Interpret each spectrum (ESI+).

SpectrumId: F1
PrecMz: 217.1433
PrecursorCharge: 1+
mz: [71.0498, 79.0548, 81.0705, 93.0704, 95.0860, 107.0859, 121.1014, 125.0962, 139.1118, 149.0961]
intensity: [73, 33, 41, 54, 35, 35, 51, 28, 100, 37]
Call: Assigned ions: 139.1118 C9H15O+, 93.0704 C7H9+, 71.0498 C4H7O+. Likely formula C11H20O4 ([M+H]+, ion C11H21O4+). (p = 0.95). Observed at 12.2 min.

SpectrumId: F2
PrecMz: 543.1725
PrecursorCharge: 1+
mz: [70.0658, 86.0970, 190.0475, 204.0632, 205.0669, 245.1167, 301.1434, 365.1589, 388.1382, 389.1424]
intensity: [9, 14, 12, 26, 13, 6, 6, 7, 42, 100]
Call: Assigned ions: 388.1382 C21H23FNO3S+, 86.0970 C5H12N+, 70.0658 C4H8N+. C23H29F2N4O7S+ fits the precursor and fragments; [M+H]+ of C23H28F2N4O7S. Structure not assigned. Observed at 11.5 min.

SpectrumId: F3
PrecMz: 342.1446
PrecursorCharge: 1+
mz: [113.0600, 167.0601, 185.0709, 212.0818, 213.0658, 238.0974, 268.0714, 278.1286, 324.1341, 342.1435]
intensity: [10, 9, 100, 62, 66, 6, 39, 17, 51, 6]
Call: Fragments: 324.1341 C18H18N3O3+, 278.1286 C17H16N3O+, 268.0714 C14H10N3O3+, 213.0658 C12H9N2O2+, 212.0818 C12H10N3O+, 185.0709 C11H9N2O+. Likely formula C18H19N3O4 ([M+H]+, ion C18H20N3O4+). Likely class: Indoles and derivatives. (p = 0.99). Observed at 11.4 min.
Candidates for C18H19N3O4 [M+H]+, with the chance of each: CC(C)(O)CC(NC(=O)c1cc2c(cn1)[nH]c1ccccc12)C(=O)O (in silico) (0.24); something else (0.76)

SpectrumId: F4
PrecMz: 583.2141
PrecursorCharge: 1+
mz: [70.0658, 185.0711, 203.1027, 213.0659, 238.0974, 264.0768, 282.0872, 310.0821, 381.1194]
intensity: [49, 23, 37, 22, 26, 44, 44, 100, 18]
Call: Unknown. Observed at 12.0 min.

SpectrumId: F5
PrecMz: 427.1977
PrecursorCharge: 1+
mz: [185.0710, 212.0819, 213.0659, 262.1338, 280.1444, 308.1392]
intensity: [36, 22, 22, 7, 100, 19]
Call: Assigned ions: 280.1444 C17H18N3O+, 213.0659 C12H9N2O2+, 212.0819 C12H10N3O+, 185.0710 C11H9N2O+. Likely formula C22H26N4O5 ([M+H]+, ion C22H27N4O5+). Likely class: Carboxylic acids and derivatives. (p = 0.93). Observed at 11.9 min.
Candidates for C22H26N4O5 [M+H]+, with the chance of each: CC(C)CC(NC(=O)c1cc2c(cn1)[nH]c1ccccc12)C(=O)NC(C(=O)O)C(C)O (0.30); CCC(C)C(NC(=O)c1cc2c(cn1)[nH]c1ccccc12)C(=O)NC(C(=O)O)C(C)O (0.29); something else (0.41)

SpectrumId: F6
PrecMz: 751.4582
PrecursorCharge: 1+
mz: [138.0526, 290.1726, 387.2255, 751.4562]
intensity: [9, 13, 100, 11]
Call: Unknown. Observed at 12.5 min.

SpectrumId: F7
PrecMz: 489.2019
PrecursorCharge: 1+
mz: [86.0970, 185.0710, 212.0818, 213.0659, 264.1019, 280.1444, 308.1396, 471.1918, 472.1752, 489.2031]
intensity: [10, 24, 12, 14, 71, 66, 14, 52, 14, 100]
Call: Fragment formulas: 471.1918 C28H27N2O5+, 264.1019 C17H14NO2+, 213.0659 C12H9N2O2+, 185.0710 C11H9N2O+. The ion is C28H29N2O6+. (p = 1.00). Observed at 12.0 min.

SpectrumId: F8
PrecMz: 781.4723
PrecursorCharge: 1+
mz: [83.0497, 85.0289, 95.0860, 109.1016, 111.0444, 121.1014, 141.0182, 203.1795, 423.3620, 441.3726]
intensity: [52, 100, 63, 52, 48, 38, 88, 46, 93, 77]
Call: Peaks explained: 441.3726 C30H49O2+, 423.3620 C30H47O+, 141.0182 C6H5O4+, 95.0860 C7H11+, 85.0289 C4H5O2+, 83.0497 C5H7O+. Likely formula C42H68O13 ([M+H]+, ion C42H69O13+). (p = 0.91). Observed at 12.5 min.

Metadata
Organism listed for the study: Streptomyces
Mass spectrometer: Q Exactive
This injection: extract: methanol; medium: SY; genotype: wild type
Project: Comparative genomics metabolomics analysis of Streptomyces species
